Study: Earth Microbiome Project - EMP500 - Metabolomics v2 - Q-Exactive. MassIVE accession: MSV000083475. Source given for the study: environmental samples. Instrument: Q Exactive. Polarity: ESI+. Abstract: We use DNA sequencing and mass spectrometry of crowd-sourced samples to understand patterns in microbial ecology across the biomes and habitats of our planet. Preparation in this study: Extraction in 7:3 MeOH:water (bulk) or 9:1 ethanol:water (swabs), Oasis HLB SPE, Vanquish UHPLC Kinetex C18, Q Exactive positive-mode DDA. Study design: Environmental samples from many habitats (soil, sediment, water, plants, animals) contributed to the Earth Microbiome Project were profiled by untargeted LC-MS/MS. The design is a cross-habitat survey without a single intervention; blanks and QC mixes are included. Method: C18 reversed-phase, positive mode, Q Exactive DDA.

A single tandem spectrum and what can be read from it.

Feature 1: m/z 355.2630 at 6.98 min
• peak_mz=355.2626 ab=100 assignment=C24H35O2+ (precursor)
• peak_mz=81.0700 ab=22 assignment=C6H9+
• peak_mz=91.0541 ab=18 assignment=C7H7+
• peak_mz=131.0854 ab=17 assignment=C10H11+
• peak_mz=133.1010 ab=16 assignment=C10H13+
• peak_mz=119.0854 ab=16 assignment=C9H11+
• peak_mz=95.0854 ab=15 assignment=C7H11+
• peak_mz=117.0697 ab=15 assignment=C9H9+
• peak_mz=145.1010 ab=15 assignment=C11H13+
• peak_mz=149.1324 ab=15 assignment=C11H17+
• peak_mz=161.1324 ab=15 assignment=C12H17+
• peak_mz=171.1167 ab=15 assignment=C13H15+
• peak_mz=159.1167 ab=14 assignment=C12H15+
• peak_mz=121.1010 ab=14 assignment=C9H13+
• peak_mz=67.0545 ab=14 assignment=C5H7+
• peak_mz=105.0698 ab=14 assignment=C8H9+
• peak_mz=157.1011 ab=13 assignment=C12H13+
• peak_mz=93.0698 ab=13 assignment=C7H9+
• peak_mz=173.1324 ab=13 assignment=C13H17+
• peak_mz=147.1167 ab=12 assignment=C11H15+
• peak_mz=185.1324 ab=12 assignment=C14H17+
• peak_mz=129.0698 ab=11 assignment=C10H9+
• peak_mz=199.1477 ab=11 assignment=C15H19+
• peak_mz=135.1167 ab=11 assignment=C10H15+
• peak_mz=107.0855 ab=11 assignment=C8H11+
• peak_mz=213.1634 ab=11 assignment=C16H21+
• peak_mz=143.0855 ab=11 assignment=C11H11+
• peak_mz=109.1011 ab=10 assignment=C8H13+
What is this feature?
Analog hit: FA 22:6 | [M+H]+ | delta +26.0157 | +C2H2. Formula C24H34O2, [M+H]+. Reads as C2H2 more (two carbons and a double bond). The scaffold is a hypothesis.
